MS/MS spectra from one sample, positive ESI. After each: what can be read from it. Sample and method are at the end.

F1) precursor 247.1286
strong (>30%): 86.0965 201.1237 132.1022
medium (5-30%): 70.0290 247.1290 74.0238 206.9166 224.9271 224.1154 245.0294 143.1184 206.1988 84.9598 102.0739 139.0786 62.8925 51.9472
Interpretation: Likely formula C10H18N2O5 ([M+H]+, ion C10H19N2O5+). Confidence 0.95. Retention time: 44 s.
Ranked candidates for C10H18N2O5 [M+H]+: beta-Aspartylleucine, CC(C)CC(NC(=O)CC(N)C(=O)O)C(=O)O, p=43% | Asp-Ile, CCC(C)C(NC(=O)C(N)CC(=O)O)C(=O)O, p=3% | not listed, p=54%
Assigned peaks: 247.1290 precursor | 201.1237 C9H17N2O3+ (loss of CH2O2) | 143.1184 C7H15N2O+ (loss of C3H4O4) | 132.1022 C6H14NO2+ (loss of C4H5NO3) | 86.0965 C5H12N+ (loss of C5H7NO5) | 74.0238 C2H4NO2+ (loss of C8H15NO3) | 70.0290 C3H4NO+ (loss of C7H15NO4)

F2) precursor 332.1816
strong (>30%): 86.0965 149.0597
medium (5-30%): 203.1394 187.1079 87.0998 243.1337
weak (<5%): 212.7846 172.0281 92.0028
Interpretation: Likely formula C14H25N3O6 ([M+H]+, ion C14H26N3O6+). Confidence 0.97. Retention time: 58 s.
Assigned peaks: 243.1337 C11H19N2O4+ (loss of C3H7NO2) | 203.1394 C9H19N2O3+ (loss of C5H7NO3) | 187.1079 C8H15N2O3+ (loss of C6H11NO3) | 149.0597 C9H9O2+ (loss of C5H17N3O4) | 86.0965 C5H12N+

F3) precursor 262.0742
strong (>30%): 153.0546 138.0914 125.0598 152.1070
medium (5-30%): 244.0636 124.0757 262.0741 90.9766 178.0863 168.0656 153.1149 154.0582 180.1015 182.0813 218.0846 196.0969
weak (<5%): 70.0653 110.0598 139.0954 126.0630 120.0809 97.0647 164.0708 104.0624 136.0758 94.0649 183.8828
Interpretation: Likely formula C10H15NO5S ([M+H]+, ion C10H16NO5S+). Confidence 0.92. Retention time: 104 s.
Assigned peaks: 262.0741 precursor | 244.0636 C10H14NO4S+ (loss of H2O) | 218.0846 C9H16NO3S+ (loss of CO2) | 196.0969 C10H14NO3+ (loss of H2O2S) | 182.0813 C9H12NO3+ (loss of CH4O2S) | 180.1015 C10H14NO2+ (loss of H2O3S) | 178.0863 C10H12NO2+ (loss of H4O3S) | 168.0656 C8H10NO3+ (loss of C2H6O2S) | 164.0708 C9H10NO2+ (loss of CH6O3S) | 153.0546 C8H9O3+ (loss of C2H7NO2S) | 152.1070 C9H14NO+ (loss of CH2O4S) | 138.0914 C8H12NO+ (loss of C2H4O4S) | 125.0598 C7H9O2+ (loss of C3H7NO3S) | 124.0757 C7H10NO+ (loss of C3H6O4S) | 120.0809 C8H10N+ (loss of C2H6O5S) | 110.0598 C6H8NO+ (loss of C4H8O4S) | 97.0647 C6H9O+ (loss of C4H7NO4S) | 70.0653 C4H8N+ (loss of C6H8O5S)

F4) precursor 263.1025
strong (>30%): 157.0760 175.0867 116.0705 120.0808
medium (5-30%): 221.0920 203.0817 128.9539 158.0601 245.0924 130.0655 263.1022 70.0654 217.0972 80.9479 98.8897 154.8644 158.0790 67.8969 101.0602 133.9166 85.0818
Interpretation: Likely formula C13H14N2O4 ([M+H]+, ion C13H15N2O4+). Confidence 0.96. Retention time: 130 s.
Ranked candidates for C13H14N2O4 [M+H]+: CC(=O)N1C(C(=O)O)CC2(O)c3ccccc3NC12, p=40% | 2-acetamido-3-(2-oxo-1,3-dihydroindol-3-yl)propanoic acid, CC(=O)NC(CC1C(=O)Nc2ccccc21)C(=O)O, p=16% | not listed, p=44%
Assigned peaks: 263.1022 precursor | 245.0924 C13H13N2O3+ (loss of H2O) | 221.0920 C11H13N2O3+ (loss of C2H2O) | 217.0972 C12H13N2O2+ (loss of CH2O2) | 203.0817 C11H11N2O2+ (loss of C2H4O2) | 175.0867 C10H11N2O+ (loss of C3H4O3) | 158.0601 C10H8NO+ (loss of C3H7NO3) | 157.0760 C10H9N2+ (loss of C3H6O4) | 130.0655 C9H8N+ (loss of C4H7NO4) | 120.0808 C8H10N+ (loss of C5H5NO4) | 116.0705 C5H10NO2+ (loss of C8H5NO2) | 101.0602 C5H9O2+ (loss of C8H6N2O2) | 70.0654 C4H8N+ (loss of C9H7NO4)

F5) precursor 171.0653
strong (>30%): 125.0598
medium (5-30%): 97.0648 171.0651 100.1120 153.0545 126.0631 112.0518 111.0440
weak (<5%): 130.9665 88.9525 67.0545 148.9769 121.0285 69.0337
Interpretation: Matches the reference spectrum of Penicillic acid. Formula C8H10O4, ion [M+H]+, structure C(=C)(C)C(=O)C(=CC(=O)O)OC. Stereochemistry is not determined. Retention time: 145 s.
Assigned peaks: 171.0651 precursor | 153.0545 C8H9O3+ (loss of H2O) | 125.0598 C7H9O2+ (loss of CH2O2) | 121.0285 C7H5O2+ (loss of CH6O2) | 111.0440 C6H7O2+ (loss of C2H4O2) | 97.0648 C6H9O+ (loss of C2H2O3) | 69.0337 C4H5O+ (piece *C(=O)C(=C)C) | 67.0545 C5H7+ (loss of C3H4O4)

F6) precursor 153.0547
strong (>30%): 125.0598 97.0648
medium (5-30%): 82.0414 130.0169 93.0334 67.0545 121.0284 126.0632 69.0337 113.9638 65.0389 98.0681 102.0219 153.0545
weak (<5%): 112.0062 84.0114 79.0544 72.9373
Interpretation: The ion is C8H9O3+. Confidence 1.00. Retention time: 145 s.
Assigned peaks: 153.0545 precursor | 125.0598 C7H9O2+ (loss of CO) | 121.0284 C7H5O2+ (loss of CH4O) | 97.0648 C6H9O+ (loss of C2O2) | 93.0334 C6H5O+ (loss of C2H4O2) | 69.0337 C4H5O+ (loss of C4H4O2) | 67.0545 C5H7+ (loss of C3H2O3) | 65.0389 C5H5+ (loss of C3H4O3)

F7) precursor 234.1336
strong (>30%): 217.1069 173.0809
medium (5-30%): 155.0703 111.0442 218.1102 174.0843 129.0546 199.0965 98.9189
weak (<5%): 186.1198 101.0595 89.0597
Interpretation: The ion is C10H20NO5+. Confidence 1.00. Retention time: 162 s.
Assigned peaks: 217.1069 C10H17O5+ (loss of NH3) | 199.0965 C10H15O4+ (loss of H2O + NH3) | 173.0809 C8H13O4+ (loss of C2H7NO) | 155.0703 C8H11O3+ (loss of C2H9NO2) | 129.0546 C6H9O3+ (loss of C4H11NO2) | 111.0442 C6H7O2+ (loss of C4H13NO3) | 101.0595 C5H9O2+ (loss of C5H11NO3) | 89.0597 C4H9O2+ (loss of C6H11NO3)

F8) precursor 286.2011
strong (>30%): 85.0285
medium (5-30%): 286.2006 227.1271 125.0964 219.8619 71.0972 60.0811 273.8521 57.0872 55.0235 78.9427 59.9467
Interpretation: [M+H]+ of CAR 8:1, C15H27NO4 (rule-based lipid annotation). Retention time: 189 s.
Assigned peaks: 286.2006 precursor | 227.1271 C12H19O4+ (loss of C3H9N) | 125.0964 C8H13O+ (loss of C7H15NO3) | 85.0285 C4H5O2+ | 60.0811 C3H10N+

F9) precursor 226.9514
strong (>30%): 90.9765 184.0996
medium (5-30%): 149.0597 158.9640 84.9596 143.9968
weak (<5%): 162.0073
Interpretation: No annotation. Retention time: 192 s.

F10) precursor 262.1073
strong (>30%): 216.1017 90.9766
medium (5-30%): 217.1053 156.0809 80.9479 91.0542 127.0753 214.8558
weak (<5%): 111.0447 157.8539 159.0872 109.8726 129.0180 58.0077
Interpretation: The ion is C14H16NO4+. Confidence 0.99. Retention time: 195 s.
Assigned peaks: 216.1017 C13H14NO2+ (loss of CH2O2) | 156.0809 C11H10N+ (loss of C3H6O4) | 129.0180 C5H5O4+ (loss of C9H11N) | 127.0753 C7H11O2+ (loss of C7H5NO2) | 111.0447 C6H7O2+ (loss of C8H9NO2) | 91.0542 C7H7+ (loss of C7H9NO4)

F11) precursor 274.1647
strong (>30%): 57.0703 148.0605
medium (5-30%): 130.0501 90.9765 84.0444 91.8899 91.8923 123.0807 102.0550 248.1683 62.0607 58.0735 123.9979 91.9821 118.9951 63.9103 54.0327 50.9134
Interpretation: Likely formula C13H23NO5 ([M+H]+, ion C13H24NO5+). Confidence 0.96. Retention time: 199 s.
Ranked candidates for C13H23NO5 [M+H]+: 2-(2-propylpentanoylamino)pentanedioic acid, CCCC(CCC)C(=O)NC(CCC(=O)O)C(=O)O, p=23% | 2-(2-ethylhexanoylamino)pentanedioic acid, CCCCC(CC)C(=O)NC(CCC(=O)O)C(=O)O, p=6% | Glu-C8:0, CCCCCCCC(=O)NC(CCC(=O)O)C(=O)O, p=4% | not listed, p=67%
Assigned peaks: 148.0605 C5H10NO4+ (loss of C8H14O) | 130.0501 C5H8NO3+ (loss of C8H16O2) | 123.0807 C8H11O+ (loss of C5H13NO4) | 102.0550 C4H8NO2+ (loss of C9H16O3) | 84.0444 C4H6NO+ (loss of C9H18O4) | 62.0607 C2H8NO+ | 57.0703 C4H9+

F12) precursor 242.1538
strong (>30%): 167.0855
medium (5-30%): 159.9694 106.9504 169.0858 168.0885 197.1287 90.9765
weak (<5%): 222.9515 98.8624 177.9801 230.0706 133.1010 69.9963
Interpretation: The ion is C16H20NO+. Confidence 0.99. Retention time: 201 s.
Assigned peaks: 167.0855 C13H11+ (loss of C3H9NO) | 133.1010 C10H13+ (loss of C6H7NO)

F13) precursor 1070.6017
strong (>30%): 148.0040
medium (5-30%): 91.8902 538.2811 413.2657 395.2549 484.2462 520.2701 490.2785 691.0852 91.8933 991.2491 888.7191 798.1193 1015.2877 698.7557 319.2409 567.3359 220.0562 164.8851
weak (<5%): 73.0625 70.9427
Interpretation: The ion is C52H93N3NaO14S2+. Another ion of the same compound would help confirm this. Confidence 0.93. Retention time: 220 s.
Assigned peaks: 319.2409 C16H35N2O2S+ | 220.0562 C6H10N3O6+ | 148.0040 C2H7NNaO3S+

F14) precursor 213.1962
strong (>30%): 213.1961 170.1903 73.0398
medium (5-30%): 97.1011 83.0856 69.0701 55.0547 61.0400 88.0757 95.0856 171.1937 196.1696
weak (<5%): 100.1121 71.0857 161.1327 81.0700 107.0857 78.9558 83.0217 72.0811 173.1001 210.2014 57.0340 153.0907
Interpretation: Likely formula C12H24N2O ([M+H]+, ion C12H25N2O+). Confidence 0.93. Retention time: 236 s.
Ranked candidates for C12H24N2O [M+H]+: C=CCCCCCCCCCNC(N)=O (in silico), p=20% | 5-nonyl-4,5-dihydro-1,3-oxazol-2-amine, CCCCCCCCCC1CN=C(N)O1, p=5% | not listed, p=75%
Assigned peaks: 213.1961 precursor | 196.1696 C12H22NO+ (loss of NH3) | 170.1903 C11H24N+ (loss of HNCO) | 107.0857 C8H11+ (loss of C4H14N2O) | 100.1121 C6H14N+ (loss of C6H11NO) | 97.1011 C7H13+ (loss of C5H12N2O) | 95.0856 C7H11+ (loss of C5H14N2O) | 88.0757 C4H10NO+ (loss of C8H15N) | 83.0856 C6H11+ (loss of C6H14N2O) | 81.0700 C6H9+ (loss of C6H16N2O) | 73.0398 C2H5N2O+ (loss of C10H20) | 72.0811 C4H10N+ (loss of C8H15NO) | 71.0857 C5H11+ (loss of C7H14N2O) | 69.0701 C5H9+ (loss of C7H16N2O) | 55.0547 C4H7+ (loss of C8H18N2O)

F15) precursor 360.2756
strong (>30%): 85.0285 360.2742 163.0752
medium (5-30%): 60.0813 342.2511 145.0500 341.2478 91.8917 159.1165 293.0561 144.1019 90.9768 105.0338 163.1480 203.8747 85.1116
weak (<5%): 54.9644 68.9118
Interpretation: Fragments are those of a acylcarnitine. Mass fits CAR 12:0;O, C19H37NO5, as [M+H]+. The places of the oxygens and of any double bond are not determined. Retention time: 239 s.
Assigned peaks: 360.2742 precursor | 163.1480 C12H19+ (loss of C7H19NO5) | 163.0752 C10H11O2+ (loss of C9H27NO3) | 159.1165 C12H15+ | 145.0500 C6H9O4+ | 144.1019 C7H14NO2+ | 105.0338 C7H5O+ | 85.0285 C4H5O2+ | 60.0813 C3H10N+

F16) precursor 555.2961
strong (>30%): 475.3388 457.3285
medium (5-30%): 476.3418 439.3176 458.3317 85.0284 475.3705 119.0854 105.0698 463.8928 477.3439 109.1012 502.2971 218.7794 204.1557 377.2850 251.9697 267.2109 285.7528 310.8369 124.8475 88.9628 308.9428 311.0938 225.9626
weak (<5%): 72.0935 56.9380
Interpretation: Likely formula C27H48O8S ([M+Na]+, ion C27H48NaO8S+). Confidence 0.85. Retention time: 247 s.
Assigned peaks: 475.3388 C27H48NaO5+ (loss of SO3) | 457.3285 C27H46NaO4+ (loss of H2O4S) | 377.2850 C22H42NaOS+ (loss of C5H6O7) | 119.0854 C9H11+ | 109.1012 C8H13+ | 105.0698 C8H9+ | 85.0284 C4H5O2+

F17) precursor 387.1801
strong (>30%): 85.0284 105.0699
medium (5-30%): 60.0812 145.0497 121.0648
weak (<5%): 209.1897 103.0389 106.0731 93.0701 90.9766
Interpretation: Ion formula probably C22H27O6+. Confidence 0.73. Retention time: 266 s.
Assigned peaks: 145.0497 C6H9O4+ | 121.0648 C8H9O+ | 105.0699 C8H9+ | 103.0389 C4H7O3+ | 85.0284 C4H5O2+

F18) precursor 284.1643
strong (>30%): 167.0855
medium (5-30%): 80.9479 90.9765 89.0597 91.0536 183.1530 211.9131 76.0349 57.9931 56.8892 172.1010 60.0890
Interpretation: The ion is C18H22NO2+. Confidence 0.95. Retention time: 268 s.
Ranked candidates for C18H18O2 [M+NH4]+: benzhydryl 3-methylbut-2-enoate, CC(C)=CC(=O)OC(c1ccccc1)c1ccccc1, p=15% | CC=C(C)C(=O)OC(c1ccccc1)c1ccccc1 (in silico), p=4% | not listed, p=81%
Assigned peaks: 167.0855 C13H11+ (loss of C5H11NO2) | 91.0536 C7H7+ (loss of C11H15NO2)

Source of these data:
Organism: Mus sp.
Acquired on: Q Exactive
Material: small intestine lumen contents
Study: Mice GI lumen contents
Repository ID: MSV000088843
